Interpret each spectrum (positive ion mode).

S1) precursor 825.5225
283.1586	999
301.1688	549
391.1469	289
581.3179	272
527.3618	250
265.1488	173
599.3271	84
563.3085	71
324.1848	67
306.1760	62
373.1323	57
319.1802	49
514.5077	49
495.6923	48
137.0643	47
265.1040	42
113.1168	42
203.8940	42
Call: Unknown. RT = 5.7 min

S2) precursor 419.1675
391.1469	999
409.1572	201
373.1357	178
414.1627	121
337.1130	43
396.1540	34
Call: No annotation. RT = 5.7 min

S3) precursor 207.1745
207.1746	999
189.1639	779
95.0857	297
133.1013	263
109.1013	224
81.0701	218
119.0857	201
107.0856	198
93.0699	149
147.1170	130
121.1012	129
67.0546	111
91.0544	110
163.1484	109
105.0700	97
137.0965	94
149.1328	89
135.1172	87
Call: Ion formula C14H23O+; adduct and structure open. RT = 6.0 min.
Annotated peaks: 67.0546 = C5H7+; 81.0701 = C6H9+; 91.0544 = C7H7+; 93.0699 = C7H9+; 95.0857 = C7H11+; 105.0700 = C8H9+; 107.0856 = C8H11+; 109.1013 = C8H13+; 119.0857 = C9H11+; 121.1012 = C9H13+; 133.1013 = C10H13+; 135.1172 = C10H15+; 137.0965 = C9H13O+; 147.1170 = C11H15+; 149.1328 = C11H17+; 163.1484 = C12H19+; 189.1639 = C14H21+; 207.1746 = precursor

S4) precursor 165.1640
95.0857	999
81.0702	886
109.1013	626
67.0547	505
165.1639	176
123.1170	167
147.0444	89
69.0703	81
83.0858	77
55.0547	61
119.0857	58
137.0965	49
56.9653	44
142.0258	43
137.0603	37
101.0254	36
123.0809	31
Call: Ion formula C12H21+; adduct and structure open. RT = 6.0 min.
Annotated peaks: 55.0547 = C4H7+; 67.0547 = C5H7+; 69.0703 = C5H9+; 81.0702 = C6H9+; 83.0858 = C6H11+; 95.0857 = C7H11+; 109.1013 = C8H13+; 123.1170 = C9H15+; 165.1639 = precursor

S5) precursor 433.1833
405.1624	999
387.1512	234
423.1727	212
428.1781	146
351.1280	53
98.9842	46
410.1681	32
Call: Unknown. RT = 6.0 min

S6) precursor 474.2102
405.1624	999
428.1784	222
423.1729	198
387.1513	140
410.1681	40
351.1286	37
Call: No confident match or formula. RT = 6.0 min

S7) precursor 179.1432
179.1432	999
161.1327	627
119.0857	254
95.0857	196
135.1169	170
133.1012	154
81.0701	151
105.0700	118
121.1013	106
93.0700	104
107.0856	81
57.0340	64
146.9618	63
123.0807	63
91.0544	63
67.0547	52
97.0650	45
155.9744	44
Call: Ion formula C12H19O+; adduct and structure open. RT = 6.1 min.
Structure candidates for C12H18O [M+H]+, most likely first: 11% 2-(cyclohexen-1-yl)cyclohexan-1-one, O=C1CCCCC1C1=CCCCC1; 89% not listed
Annotated peaks: 57.0340 = C3H5O+; 67.0547 = C5H7+; 81.0701 = C6H9+; 91.0544 = C7H7+; 93.0700 = C7H9+; 95.0857 = C7H11+; 97.0650 = C6H9O+; 105.0700 = C8H9+; 107.0856 = C8H11+; 119.0857 = C9H11+; 121.1013 = C9H13+; 123.0807 = C8H11O+; 133.1012 = C10H13+; 135.1169 = C10H15+; 161.1327 = C12H17+; 179.1432 = precursor

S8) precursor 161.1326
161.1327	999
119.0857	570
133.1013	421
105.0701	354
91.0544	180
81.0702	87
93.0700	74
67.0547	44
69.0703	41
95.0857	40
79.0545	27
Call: Ion formula C12H17+; adduct and structure open. RT = 6.1 min.
Annotated peaks: 67.0547 = C5H7+; 69.0703 = C5H9+; 79.0545 = C6H7+; 81.0702 = C6H9+; 91.0544 = C7H7+; 93.0700 = C7H9+; 95.0857 = C7H11+; 105.0701 = C8H9+; 119.0857 = C9H11+; 133.1013 = C10H13+; 161.1327 = precursor

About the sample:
Source given for the study: Bacteria
Instrument: Q Exactive
This injection: strain: JB232
Title: Cheese culture extracts 20190516
Accession: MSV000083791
